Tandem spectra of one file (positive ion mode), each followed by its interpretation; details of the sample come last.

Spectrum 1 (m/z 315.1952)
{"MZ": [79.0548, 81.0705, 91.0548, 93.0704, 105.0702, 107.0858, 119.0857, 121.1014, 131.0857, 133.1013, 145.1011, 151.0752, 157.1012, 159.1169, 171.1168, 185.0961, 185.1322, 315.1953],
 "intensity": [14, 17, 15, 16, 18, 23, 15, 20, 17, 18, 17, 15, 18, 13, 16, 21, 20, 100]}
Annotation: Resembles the [M+H]+ spectrum of dydrogesterone (CC(=O)C1CCC2C3C=CC4=CC(=O)CCC4(C)C3CCC12C, m/z 313.2162); the precursor differs by +O -CH2. So [M+H]+ of C20H26O3. The link is tentative. Observed at 631 s.
Fragment ions: 79.0548 C6H7+ | 81.0705 C6H9+ | 91.0548 C7H7+ | 93.0704 C7H9+ | 105.0702 C8H9+ | 107.0858 C8H11+ | 119.0857 C9H11+ | 121.1014 C9H13+ | 151.0752 C9H11O2+ | 157.1012 C12H13+ | 159.1169 C12H15+ | 171.1168 C13H15+ | 185.0961 C13H13O+ | 185.1322 C14H17+ | 315.1953 C20H27O3+ precursor

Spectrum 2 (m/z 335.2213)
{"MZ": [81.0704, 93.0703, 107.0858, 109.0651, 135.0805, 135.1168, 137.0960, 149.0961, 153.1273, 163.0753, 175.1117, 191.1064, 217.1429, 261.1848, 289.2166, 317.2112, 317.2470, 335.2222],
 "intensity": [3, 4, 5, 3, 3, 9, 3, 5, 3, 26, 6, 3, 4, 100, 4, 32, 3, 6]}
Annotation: Composition C20H31O4+; not identified further. Estimated probability 1.00. Observed at 634 s.
Fragment ions: 93.0703 C7H9+ | 107.0858 C8H11+ | 135.1168 C10H15+ | 149.0961 C10H13O+ | 163.0753 C10H11O2+ | 175.1117 C12H15O+ | 261.1848 C17H25O2+ (loss of C3H6O2) | 289.2166 C19H29O2+ (loss of CH2O2) | 317.2112 C20H29O3+ (loss of H2O) | 335.2222 C20H31O4+ precursor

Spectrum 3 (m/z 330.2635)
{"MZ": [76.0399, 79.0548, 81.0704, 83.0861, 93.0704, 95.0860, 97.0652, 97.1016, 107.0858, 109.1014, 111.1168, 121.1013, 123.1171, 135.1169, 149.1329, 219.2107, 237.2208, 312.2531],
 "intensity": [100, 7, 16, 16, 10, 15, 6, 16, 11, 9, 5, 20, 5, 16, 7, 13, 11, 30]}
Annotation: [M+H]+ of C18H35NO4. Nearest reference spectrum 3-hydroxyhexadecanoyl glycine, CCCCCCCCCCCCCC(O)CC(=O)NCC(=O)O; the fit is partial, so an isomer is as likely. Chain isomers are possible. Observed at 634 s.
Fragment ions: 76.0399 C2H6NO2+ | 79.0548 C6H7+ | 81.0704 C6H9+ | 83.0861 C6H11+ | 93.0704 C7H9+ | 95.0860 C7H11+ | 97.0652 C6H9O+ | 97.1016 C7H13+ | 107.0858 C8H11+ | 109.1014 C8H13+ | 111.1168 C8H15+ | 121.1013 C9H13+ | 123.1171 C9H15+ | 135.1169 C10H15+ | 149.1329 C11H17+ | 219.2107 C16H27+ | 237.2208 C16H29O+ (loss of C2H7NO3) | 312.2531 C18H34NO3+ (loss of H2O)

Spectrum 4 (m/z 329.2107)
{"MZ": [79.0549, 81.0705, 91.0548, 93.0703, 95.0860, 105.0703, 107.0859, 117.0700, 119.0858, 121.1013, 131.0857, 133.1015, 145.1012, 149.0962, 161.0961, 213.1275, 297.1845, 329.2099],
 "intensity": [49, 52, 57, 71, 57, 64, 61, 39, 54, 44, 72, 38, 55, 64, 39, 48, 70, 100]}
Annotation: Level 3: related to the [M+H]+ ion of dydrogesterone, CC(=O)C1CCC2C3C=CC4=CC(=O)CCC4(C)C3CCC12C, with +O (+15.9949 Da). That gives C21H28O3 ([M+H]+). Likely change: an extra oxygen (hydroxylated or oxidized form). The formula is firmer than the structure. Observed at 635 s.
Fragment ions: 79.0549 C6H7+ | 81.0705 C6H9+ | 91.0548 C7H7+ | 93.0703 C7H9+ | 95.0860 C7H11+ | 105.0703 C8H9+ | 107.0859 C8H11+ | 117.0700 C9H9+ | 119.0858 C9H11+ | 121.1013 C9H13+ | 149.0962 C10H13O+ | 161.0961 C11H13O+ | 213.1275 C15H17O+ | 329.2099 C21H29O3+ precursor

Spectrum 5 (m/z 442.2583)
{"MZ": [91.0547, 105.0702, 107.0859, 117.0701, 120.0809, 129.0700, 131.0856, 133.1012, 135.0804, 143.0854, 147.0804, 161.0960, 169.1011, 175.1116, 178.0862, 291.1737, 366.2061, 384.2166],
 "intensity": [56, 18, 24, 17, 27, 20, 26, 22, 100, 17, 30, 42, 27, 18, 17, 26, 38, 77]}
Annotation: Ion formula probably C26H36NO5+. Estimated probability 0.82. Observed at 635 s.
Fragment ions: 91.0547 C7H7+ | 105.0702 C8H9+ | 107.0859 C8H11+ | 117.0701 C9H9+ | 120.0809 C8H10N+ | 129.0700 C10H9+ | 135.0804 C9H11O+ | 143.0854 C11H11+ | 147.0804 C10H11O+ | 161.0960 C11H13O+ | 169.1011 C13H13+ | 175.1116 C12H15O+ | 178.0862 C10H12NO2+ | 291.1737 C21H23O+ | 366.2061 C23H28NO3+ (loss of C3H8O2) | 384.2166 C23H30NO4+ (loss of C3H6O)

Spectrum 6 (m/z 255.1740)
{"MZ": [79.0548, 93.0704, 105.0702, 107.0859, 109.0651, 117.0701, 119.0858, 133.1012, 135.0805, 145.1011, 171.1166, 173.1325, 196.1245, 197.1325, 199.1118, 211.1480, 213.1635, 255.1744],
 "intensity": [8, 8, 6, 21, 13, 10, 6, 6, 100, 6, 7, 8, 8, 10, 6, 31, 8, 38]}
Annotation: Composition C18H23O+; not identified further. Estimated probability 0.99. Observed at 636 s.
Fragment ions: 79.0548 C6H7+ | 93.0704 C7H9+ | 105.0702 C8H9+ | 107.0859 C8H11+ | 109.0651 C7H9O+ | 117.0701 C9H9+ | 119.0858 C9H11+ | 135.0805 C9H11O+ | 171.1166 C13H15+ (loss of C5H8O) | 173.1325 C13H17+ (loss of C5H6O) | 197.1325 C15H17+ (loss of C3H6O) | 199.1118 C14H15O+ (loss of C4H8) | 211.1480 C16H19+ (loss of C2H4O) | 213.1635 C16H21+ (loss of C2H2O) | 255.1744 C18H23O+ precursor

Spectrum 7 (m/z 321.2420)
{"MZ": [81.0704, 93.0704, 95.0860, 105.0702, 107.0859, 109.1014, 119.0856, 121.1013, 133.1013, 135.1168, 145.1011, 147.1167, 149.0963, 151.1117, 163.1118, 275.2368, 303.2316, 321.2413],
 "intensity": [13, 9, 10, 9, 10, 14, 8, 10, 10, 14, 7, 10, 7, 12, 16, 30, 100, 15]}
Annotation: Likely formula C20H32O3 ([M+H]+, ion C20H33O3+). Estimated probability 0.89. Observed at 637 s.
Fragment ions: 81.0704 C6H9+ | 93.0704 C7H9+ | 95.0860 C7H11+ | 105.0702 C8H9+ | 107.0859 C8H11+ | 109.1014 C8H13+ | 119.0856 C9H11+ | 121.1013 C9H13+ | 135.1168 C10H15+ | 147.1167 C11H15+ | 149.0963 C10H13O+ | 151.1117 C10H15O+ | 163.1118 C11H15O+ | 275.2368 C19H31O+ (loss of CH2O2) | 303.2316 C20H31O2+ (loss of H2O) | 321.2413 C20H33O3+ precursor
Ranked candidates for C20H32O3 [M+H]+: 12,15-Epoxy-13,14-dimethyloctadeca-12,14,16-trienoic acid, CC=Cc1oc(CCCCCCCCCCC(=O)O)c(C)c1C 35% | 6-Oxocativic acid, CC1=CC(=O)C2C(C)(C)CCCC2(C)C1CCC(C)CC(=O)O 6% | none of these 59%

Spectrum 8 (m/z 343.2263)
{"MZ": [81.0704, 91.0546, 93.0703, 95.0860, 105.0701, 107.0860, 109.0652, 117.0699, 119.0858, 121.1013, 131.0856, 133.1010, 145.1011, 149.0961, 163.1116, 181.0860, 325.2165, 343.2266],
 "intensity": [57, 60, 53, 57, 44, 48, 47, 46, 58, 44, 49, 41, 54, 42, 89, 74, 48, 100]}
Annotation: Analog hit: 7-ethenyl-1,4a,7-trimethyl-6-oxo-2,3,4,8,8a,9,10,10a-octahydrophenanthrene-1-carboxylic acid | C=CC1(C)CC2CCC3C(C)(C(=O)O)CCCC3(C)C2=CC1=O | [M+H]+ | delta +26.0157 | +C2H2. So [M+H]+ of C22H30O3. The formula is firmer than the structure. Observed at 639 s.
Fragment ions: 81.0704 C6H9+ | 91.0546 C7H7+ | 93.0703 C7H9+ | 95.0860 C7H11+ | 105.0701 C8H9+ | 107.0860 C8H11+ | 109.0652 C7H9O+ | 117.0699 C9H9+ | 119.0858 C9H11+ | 121.1013 C9H13+ | 149.0961 C10H13O+ | 163.1116 C11H15O+ | 343.2266 C22H31O3+ precursor

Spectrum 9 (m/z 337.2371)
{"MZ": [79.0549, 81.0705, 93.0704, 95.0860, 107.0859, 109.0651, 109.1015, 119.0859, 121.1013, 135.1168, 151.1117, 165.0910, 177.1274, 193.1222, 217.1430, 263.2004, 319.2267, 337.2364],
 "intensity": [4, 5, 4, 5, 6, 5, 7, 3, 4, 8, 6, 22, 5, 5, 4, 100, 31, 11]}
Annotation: Composition C20H33O4+; not identified further. Estimated probability 1.00. Observed at 639 s.
Fragment ions: 81.0705 C6H9+ | 93.0704 C7H9+ | 95.0860 C7H11+ | 107.0859 C8H11+ | 109.0651 C7H9O+ | 109.1015 C8H13+ | 121.1013 C9H13+ | 135.1168 C10H15+ | 151.1117 C10H15O+ | 165.0910 C10H13O2+ | 177.1274 C12H17O+ | 193.1222 C12H17O2+ | 263.2004 C17H27O2+ (loss of C3H6O2) | 319.2267 C20H31O3+ (loss of H2O) | 337.2364 C20H33O4+ precursor

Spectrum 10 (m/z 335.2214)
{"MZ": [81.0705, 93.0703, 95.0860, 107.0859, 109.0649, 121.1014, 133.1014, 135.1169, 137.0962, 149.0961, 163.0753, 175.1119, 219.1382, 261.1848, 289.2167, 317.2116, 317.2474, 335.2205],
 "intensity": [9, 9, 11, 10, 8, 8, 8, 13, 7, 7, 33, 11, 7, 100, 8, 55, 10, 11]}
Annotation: Likely formula C20H30O4 ([M+H]+, ion C20H31O4+). Estimated probability 0.96. Observed at 639 s.
Fragment ions: 81.0705 C6H9+ | 93.0703 C7H9+ | 95.0860 C7H11+ | 107.0859 C8H11+ | 109.0649 C7H9O+ | 121.1014 C9H13+ | 135.1169 C10H15+ | 137.0962 C9H13O+ | 149.0961 C10H13O+ | 163.0753 C10H11O2+ | 175.1119 C12H15O+ | 219.1382 C14H19O2+ | 261.1848 C17H25O2+ (loss of C3H6O2) | 289.2167 C19H29O2+ (loss of CH2O2) | 317.2116 C20H29O3+ (loss of H2O) | 335.2205 C20H31O4+ precursor

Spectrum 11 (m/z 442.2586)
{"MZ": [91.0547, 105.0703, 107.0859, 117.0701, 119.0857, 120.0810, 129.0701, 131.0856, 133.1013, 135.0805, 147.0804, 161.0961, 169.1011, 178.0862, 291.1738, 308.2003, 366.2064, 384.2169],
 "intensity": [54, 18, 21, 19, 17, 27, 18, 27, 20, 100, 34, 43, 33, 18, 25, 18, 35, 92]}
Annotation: Ion formula probably C26H36NO5+. Estimated probability 0.82. Observed at 641 s.
Fragment ions: 91.0547 C7H7+ | 105.0703 C8H9+ | 107.0859 C8H11+ | 117.0701 C9H9+ | 119.0857 C9H11+ | 120.0810 C8H10N+ | 129.0701 C10H9+ | 135.0805 C9H11O+ | 147.0804 C10H11O+ | 161.0961 C11H13O+ | 169.1011 C13H13+ | 178.0862 C10H12NO2+ | 291.1738 C21H23O+ | 308.2003 C21H26NO+ | 366.2064 C23H28NO3+ (loss of C3H8O2) | 384.2169 C23H30NO4+ (loss of C3H6O)

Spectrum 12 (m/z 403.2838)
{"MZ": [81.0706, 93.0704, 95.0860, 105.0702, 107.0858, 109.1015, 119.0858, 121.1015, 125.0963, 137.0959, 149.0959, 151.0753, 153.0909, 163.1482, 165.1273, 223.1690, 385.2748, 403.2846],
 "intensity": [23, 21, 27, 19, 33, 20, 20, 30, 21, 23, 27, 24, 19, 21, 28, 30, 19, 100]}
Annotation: Composition C25H39O4+; not identified further. Estimated probability 1.00. Observed at 641 s.
Fragment ions: 81.0706 C6H9+ | 93.0704 C7H9+ | 95.0860 C7H11+ | 105.0702 C8H9+ | 107.0858 C8H11+ | 109.1015 C8H13+ | 119.0858 C9H11+ | 121.1015 C9H13+ | 125.0963 C8H13O+ | 137.0959 C9H13O+ | 149.0959 C10H13O+ | 151.0753 C9H11O2+ | 153.0909 C9H13O2+ | 163.1482 C12H19+ | 165.1273 C11H17O+ | 223.1690 C14H23O2+ | 385.2748 C25H37O3+ (loss of H2O) | 403.2846 C25H39O4+ precursor

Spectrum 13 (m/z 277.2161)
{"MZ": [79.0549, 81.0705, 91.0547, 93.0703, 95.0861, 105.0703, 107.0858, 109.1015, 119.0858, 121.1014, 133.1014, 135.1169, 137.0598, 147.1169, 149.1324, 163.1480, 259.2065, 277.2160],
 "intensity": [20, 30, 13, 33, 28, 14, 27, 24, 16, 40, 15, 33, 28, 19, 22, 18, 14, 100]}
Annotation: Composition C18H29O2+; not identified further. Estimated probability 1.00. Observed at 642 s.
Fragment ions: 79.0549 C6H7+ | 81.0705 C6H9+ | 91.0547 C7H7+ | 93.0703 C7H9+ | 95.0861 C7H11+ | 105.0703 C8H9+ | 107.0858 C8H11+ | 109.1015 C8H13+ | 119.0858 C9H11+ | 121.1014 C9H13+ | 135.1169 C10H15+ | 137.0598 C8H9O2+ | 147.1169 C11H15+ | 149.1324 C11H17+ | 163.1480 C12H19+ | 259.2065 C18H27O+ (loss of H2O) | 277.2160 C18H29O2+ precursor

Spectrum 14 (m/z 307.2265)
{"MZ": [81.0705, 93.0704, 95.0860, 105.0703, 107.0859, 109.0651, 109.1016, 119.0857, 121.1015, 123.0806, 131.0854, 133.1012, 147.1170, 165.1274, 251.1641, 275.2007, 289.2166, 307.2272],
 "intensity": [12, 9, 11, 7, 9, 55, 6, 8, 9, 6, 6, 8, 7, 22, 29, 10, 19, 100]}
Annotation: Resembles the [M+H-H2O]+ spectrum of 2-Methyl-6-methylidene-9-propan-2-yl-11-oxatricyclo[6.2.1.01,5]undecan-8-ol (C=C1CC2(O)OC3(CC2C(C)C)C(C)CCC13, m/z 219.1743); the precursor differs by +C4H8O2. Ion formula C19H31O3+. Treat the relationship as a lead only. Observed at 643 s.
Fragment ions: 81.0705 C6H9+ | 93.0704 C7H9+ | 95.0860 C7H11+ | 105.0703 C8H9+ | 107.0859 C8H11+ | 109.0651 C7H9O+ | 109.1016 C8H13+ | 119.0857 C9H11+ | 121.1015 C9H13+ | 123.0806 C8H11O+ | 147.1170 C11H15+ | 251.1641 C15H23O3+ (loss of C4H8) | 289.2166 C19H29O2+ (loss of H2O) | 307.2272 C19H31O3+ precursor

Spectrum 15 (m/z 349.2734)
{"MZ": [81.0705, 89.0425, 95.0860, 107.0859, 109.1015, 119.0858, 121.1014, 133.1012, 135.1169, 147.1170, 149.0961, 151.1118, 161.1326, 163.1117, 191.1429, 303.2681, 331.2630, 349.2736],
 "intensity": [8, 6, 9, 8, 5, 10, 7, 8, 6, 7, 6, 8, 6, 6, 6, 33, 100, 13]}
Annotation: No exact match. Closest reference: a known compound, CC1=C(CCC(C)CC(=O)O)C2(C)CCCC(C)(C)C2C(=O)C1 ([M+H]+ 321.2424), shifted by +28.0313 (+C2H4). So [M+H]+ of C22H36O3. The link is tentative. Observed at 643 s.
Fragment ions: 81.0705 C6H9+ | 95.0860 C7H11+ | 107.0859 C8H11+ | 109.1015 C8H13+ | 119.0858 C9H11+ | 121.1014 C9H13+ | 135.1169 C10H15+ | 147.1170 C11H15+ | 149.0961 C10H13O+ | 151.1118 C10H15O+ | 161.1326 C12H17+ | 163.1117 C11H15O+ | 191.1429 C13H19O+ | 303.2681 C21H35O+ (loss of CH2O2) | 331.2630 C22H35O2+ (loss of H2O) | 349.2736 C22H37O3+ precursor

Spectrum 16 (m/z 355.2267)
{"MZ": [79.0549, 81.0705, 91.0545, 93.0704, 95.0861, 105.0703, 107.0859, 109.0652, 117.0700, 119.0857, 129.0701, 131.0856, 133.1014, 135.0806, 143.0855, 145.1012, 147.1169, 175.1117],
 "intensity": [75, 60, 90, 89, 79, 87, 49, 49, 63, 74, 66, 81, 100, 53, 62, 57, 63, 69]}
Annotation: Composition C23H31O3+; not identified further. Estimated probability 1.00. Observed at 644 s.
Fragment ions: 79.0549 C6H7+ | 81.0705 C6H9+ | 91.0545 C7H7+ | 93.0704 C7H9+ | 95.0861 C7H11+ | 105.0703 C8H9+ | 107.0859 C8H11+ | 109.0652 C7H9O+ | 117.0700 C9H9+ | 119.0857 C9H11+ | 129.0701 C10H9+ | 135.0806 C9H11O+ | 143.0855 C11H11+ | 147.1169 C11H15+ | 175.1117 C12H15O+

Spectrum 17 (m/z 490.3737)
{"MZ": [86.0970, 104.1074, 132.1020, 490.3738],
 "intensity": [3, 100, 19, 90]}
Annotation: Composition C26H52NO7+; not identified further. Estimated probability 0.99. Observed at 646 s.
Fragment ions: 104.1074 C5H14NO+ | 132.1020 C6H14NO2+ | 490.3738 C26H52NO7+ precursor

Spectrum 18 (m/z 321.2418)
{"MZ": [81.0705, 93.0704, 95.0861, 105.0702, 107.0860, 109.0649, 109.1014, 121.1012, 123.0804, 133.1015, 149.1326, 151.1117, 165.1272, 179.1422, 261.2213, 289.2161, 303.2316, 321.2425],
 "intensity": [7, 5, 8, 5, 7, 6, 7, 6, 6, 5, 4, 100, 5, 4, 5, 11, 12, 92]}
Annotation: Composition C20H33O3+; not identified further. Estimated probability 1.00. Observed at 648 s.
Fragment ions: 81.0705 C6H9+ | 93.0704 C7H9+ | 95.0861 C7H11+ | 105.0702 C8H9+ | 107.0860 C8H11+ | 109.0649 C7H9O+ | 109.1014 C8H13+ | 121.1012 C9H13+ | 123.0804 C8H11O+ | 151.1117 C10H15O+ | 165.1272 C11H17O+ | 179.1422 C12H19O+ | 261.2213 C18H29O+ (loss of C2H4O2) | 289.2161 C19H29O2+ (loss of CH4O) | 303.2316 C20H31O2+ (loss of H2O) | 321.2425 C20H33O3+ precursor
Ranked candidates for C20H32O3 [M+H]+: 11-(3,4-dimethyl-5-propylfuran-2-yl)undec-10-enoic acid, CCCc1oc(C=CCCCCCCCCC(=O)O)c(C)c1C 14% | none of these 86%

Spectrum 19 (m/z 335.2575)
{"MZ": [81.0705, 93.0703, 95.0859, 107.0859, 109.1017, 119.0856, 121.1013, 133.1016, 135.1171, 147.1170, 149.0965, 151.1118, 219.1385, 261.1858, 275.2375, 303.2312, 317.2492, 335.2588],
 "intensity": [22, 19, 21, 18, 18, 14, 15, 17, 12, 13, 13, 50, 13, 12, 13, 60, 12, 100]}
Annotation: Composition C21H35O3+; not identified further. Estimated probability 1.00. Observed at 653 s.
Fragment ions: 81.0705 C6H9+ | 93.0703 C7H9+ | 95.0859 C7H11+ | 107.0859 C8H11+ | 109.1017 C8H13+ | 119.0856 C9H11+ | 121.1013 C9H13+ | 135.1171 C10H15+ | 147.1170 C11H15+ | 149.0965 C10H13O+ | 151.1118 C10H15O+ | 219.1385 C14H19O2+ | 261.1858 C17H25O2+ (loss of C4H10O) | 275.2375 C19H31O+ (loss of C2H4O2) | 303.2312 C20H31O2+ (loss of CH4O) | 335.2588 C21H35O3+ precursor

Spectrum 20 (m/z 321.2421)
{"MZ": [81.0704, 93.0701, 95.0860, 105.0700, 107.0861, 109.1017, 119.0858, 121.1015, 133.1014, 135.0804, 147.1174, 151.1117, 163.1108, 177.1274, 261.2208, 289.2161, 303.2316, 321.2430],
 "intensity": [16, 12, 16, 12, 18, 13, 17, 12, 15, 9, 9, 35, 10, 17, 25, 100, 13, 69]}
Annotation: Likely formula C20H32O3 ([M+H]+, ion C20H33O3+). Estimated probability 0.89. Observed at 654 s.
Fragment ions: 81.0704 C6H9+ | 93.0701 C7H9+ | 95.0860 C7H11+ | 105.0700 C8H9+ | 107.0861 C8H11+ | 109.1017 C8H13+ | 119.0858 C9H11+ | 121.1015 C9H13+ | 135.0804 C9H11O+ | 147.1174 C11H15+ | 151.1117 C10H15O+ | 177.1274 C12H17O+ | 261.2208 C18H29O+ (loss of C2H4O2) | 289.2161 C19H29O2+ (loss of CH4O) | 303.2316 C20H31O2+ (loss of H2O) | 321.2430 C20H33O3+ precursor

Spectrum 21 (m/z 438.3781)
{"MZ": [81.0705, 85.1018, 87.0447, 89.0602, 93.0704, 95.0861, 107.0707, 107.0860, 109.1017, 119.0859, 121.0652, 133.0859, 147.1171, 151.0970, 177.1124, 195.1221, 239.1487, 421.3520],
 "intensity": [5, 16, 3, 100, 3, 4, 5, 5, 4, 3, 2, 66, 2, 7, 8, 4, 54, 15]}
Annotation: Likely formula C23H48O6 ([M+NH4]+, ion C23H52NO6+). Class: Organooxygen compounds. Estimated probability 0.97. Observed at 659 s.
Fragment ions: 81.0705 C6H9+ | 85.1018 C6H13+ | 107.0707 C4H11O3+ | 107.0860 C8H11+ | 151.0970 C6H15O4+ | 239.1487 C10H23O6+ | 421.3520 C23H49O6+ (loss of NH3)
Ranked candidates for C23H48O6 [M+NH4]+: 2-[2-[2-[2-(2-tridecoxyethoxy)ethoxy]ethoxy]ethoxy]ethanol, CCCCCCCCCCCCCOCCOCCOCCOCCOCCO 30% | none of these 70%

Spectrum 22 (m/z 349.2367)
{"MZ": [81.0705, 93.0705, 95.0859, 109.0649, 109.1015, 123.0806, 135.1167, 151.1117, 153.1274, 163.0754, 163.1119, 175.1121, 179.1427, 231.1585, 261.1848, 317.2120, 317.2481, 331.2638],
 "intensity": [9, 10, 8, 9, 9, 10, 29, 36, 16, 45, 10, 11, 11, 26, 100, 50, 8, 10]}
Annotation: Composition C21H33O4+; not identified further. Estimated probability 0.99. Observed at 665 s.
Fragment ions: 81.0705 C6H9+ | 93.0705 C7H9+ | 95.0859 C7H11+ | 109.0649 C7H9O+ | 109.1015 C8H13+ | 123.0806 C8H11O+ | 135.1167 C10H15+ | 151.1117 C10H15O+ | 153.1274 C10H17O+ | 163.0754 C10H11O2+ | 163.1119 C11H15O+ | 175.1121 C12H15O+ | 179.1427 C12H19O+ | 231.1585 C12H23O4+ | 261.1848 C17H25O2+ (loss of C4H8O2) | 317.2120 C20H29O3+ (loss of CH4O)

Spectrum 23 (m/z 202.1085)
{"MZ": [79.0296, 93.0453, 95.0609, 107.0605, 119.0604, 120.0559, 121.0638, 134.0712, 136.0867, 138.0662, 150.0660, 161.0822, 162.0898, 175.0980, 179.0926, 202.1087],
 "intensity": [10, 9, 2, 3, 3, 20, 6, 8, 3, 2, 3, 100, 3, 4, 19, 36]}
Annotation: Composition C10H12N5+; not identified further. Estimated probability 0.99. Observed at 668 s.
Fragment ions: 79.0296 C4H3N2+ | 93.0453 C5H5N2+ | 120.0559 C6H6N3+ (loss of C4H6N2) | 134.0712 C7H8N3+ (loss of C3H4N2) | 161.0822 C8H9N4+ (loss of C2H3N) | 175.0980 C9H11N4+ (loss of HCN) | 202.1087 C10H12N5+ precursor

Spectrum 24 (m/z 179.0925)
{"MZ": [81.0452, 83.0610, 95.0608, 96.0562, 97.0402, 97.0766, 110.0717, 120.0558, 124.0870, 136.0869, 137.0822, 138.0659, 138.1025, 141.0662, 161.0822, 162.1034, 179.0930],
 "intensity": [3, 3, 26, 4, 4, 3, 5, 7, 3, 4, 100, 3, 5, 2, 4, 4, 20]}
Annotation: Composition C8H11N4O+; not identified further. Estimated probability 1.00. Observed at 670 s.
Fragment ions: 95.0608 C5H7N2+ (loss of C3H4N2O) | 110.0717 C5H8N3+ (loss of C3H3NO) | 120.0558 C6H6N3+ (loss of C2H5NO) | 137.0822 C6H9N4+ (loss of C2H2O) | 161.0822 C8H9N4+ (loss of H2O) | 179.0930 C8H11N4O+ precursor

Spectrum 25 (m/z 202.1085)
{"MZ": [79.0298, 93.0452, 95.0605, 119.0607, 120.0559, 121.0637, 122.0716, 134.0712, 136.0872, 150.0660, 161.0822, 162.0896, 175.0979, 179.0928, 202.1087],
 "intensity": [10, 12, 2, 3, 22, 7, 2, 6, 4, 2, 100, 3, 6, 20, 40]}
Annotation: Composition C10H12N5+; not identified further. Estimated probability 0.99. Observed at 673 s.
Fragment ions: 79.0298 C4H3N2+ | 93.0452 C5H5N2+ | 120.0559 C6H6N3+ (loss of C4H6N2) | 134.0712 C7H8N3+ (loss of C3H4N2) | 161.0822 C8H9N4+ (loss of C2H3N) | 175.0979 C9H11N4+ (loss of HCN) | 202.1087 C10H12N5+ precursor

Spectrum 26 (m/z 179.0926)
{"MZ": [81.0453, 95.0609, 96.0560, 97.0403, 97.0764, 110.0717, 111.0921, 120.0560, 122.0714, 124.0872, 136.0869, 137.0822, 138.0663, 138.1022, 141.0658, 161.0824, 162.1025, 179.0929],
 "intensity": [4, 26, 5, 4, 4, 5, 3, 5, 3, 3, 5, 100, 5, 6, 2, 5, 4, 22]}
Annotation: Composition C8H11N4O+; not identified further. Estimated probability 1.00. Observed at 675 s.
Fragment ions: 95.0609 C5H7N2+ (loss of C3H4N2O) | 96.0560 C4H6N3+ (loss of C4H5NO) | 97.0764 C5H9N2+ (loss of C3H2N2O) | 110.0717 C5H8N3+ (loss of C3H3NO) | 120.0560 C6H6N3+ (loss of C2H5NO) | 136.0869 C7H10N3+ (loss of HNCO) | 137.0822 C6H9N4+ (loss of C2H2O) | 138.0663 C6H8N3O+ (loss of C2H3N) | 161.0824 C8H9N4+ (loss of H2O) | 179.0929 C8H11N4O+ precursor

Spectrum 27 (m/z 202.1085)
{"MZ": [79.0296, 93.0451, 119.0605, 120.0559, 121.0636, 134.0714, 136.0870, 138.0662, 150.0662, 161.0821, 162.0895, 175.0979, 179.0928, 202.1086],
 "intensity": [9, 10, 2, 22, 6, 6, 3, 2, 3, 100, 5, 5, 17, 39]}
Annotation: Composition C10H12N5+; not identified further. Estimated probability 0.99. Observed at 679 s.
Fragment ions: 79.0296 C4H3N2+ | 93.0451 C5H5N2+ | 120.0559 C6H6N3+ (loss of C4H6N2) | 134.0714 C7H8N3+ (loss of C3H4N2) | 161.0821 C8H9N4+ (loss of C2H3N) | 175.0979 C9H11N4+ (loss of HCN) | 202.1086 C10H12N5+ precursor

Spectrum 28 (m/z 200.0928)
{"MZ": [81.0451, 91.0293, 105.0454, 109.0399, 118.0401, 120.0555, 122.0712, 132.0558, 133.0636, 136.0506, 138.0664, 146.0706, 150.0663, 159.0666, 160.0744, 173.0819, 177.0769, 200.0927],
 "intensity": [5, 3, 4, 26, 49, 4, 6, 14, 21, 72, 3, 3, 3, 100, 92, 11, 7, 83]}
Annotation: Composition C10H10N5+; not identified further. Estimated probability 0.93. Observed at 680 s.
Fragment ions: 81.0451 C4H5N2+ | 105.0454 C6H5N2+ (loss of C4H5N3) | 118.0401 C6H4N3+ (loss of C4H6N2) | 120.0555 C6H6N3+ (loss of C4H4N2) | 122.0712 C6H8N3+ (loss of C4H2N2) | 132.0558 C7H6N3+ (loss of C3H4N2) | 133.0636 C7H7N3+• | 159.0666 C8H7N4+ (loss of C2H3N) | 160.0744 C8H8N4+• | 173.0819 C9H9N4+ (loss of HCN) | 200.0927 C10H10N5+ precursor

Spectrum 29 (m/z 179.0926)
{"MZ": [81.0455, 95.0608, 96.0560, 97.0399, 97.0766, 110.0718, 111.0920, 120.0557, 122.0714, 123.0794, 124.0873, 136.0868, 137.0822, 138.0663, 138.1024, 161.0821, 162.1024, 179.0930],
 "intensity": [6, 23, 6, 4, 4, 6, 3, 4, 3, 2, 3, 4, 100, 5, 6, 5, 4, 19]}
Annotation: Composition C8H11N4O+; not identified further. Estimated probability 1.00. Observed at 681 s.
Fragment ions: 81.0455 C4H5N2+ (loss of C4H6N2O) | 95.0608 C5H7N2+ (loss of C3H4N2O) | 96.0560 C4H6N3+ (loss of C4H5NO) | 110.0718 C5H8N3+ (loss of C3H3NO) | 120.0557 C6H6N3+ (loss of C2H5NO) | 136.0868 C7H10N3+ (loss of HNCO) | 137.0822 C6H9N4+ (loss of C2H2O) | 138.0663 C6H8N3O+ (loss of C2H3N) | 161.0821 C8H9N4+ (loss of H2O) | 179.0930 C8H11N4O+ precursor

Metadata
Source given for the study: environmental samples
Acquired on: Q Exactive
Material: seawater dissolved organic matter
Method: IODA acquisition, positive mode
Project: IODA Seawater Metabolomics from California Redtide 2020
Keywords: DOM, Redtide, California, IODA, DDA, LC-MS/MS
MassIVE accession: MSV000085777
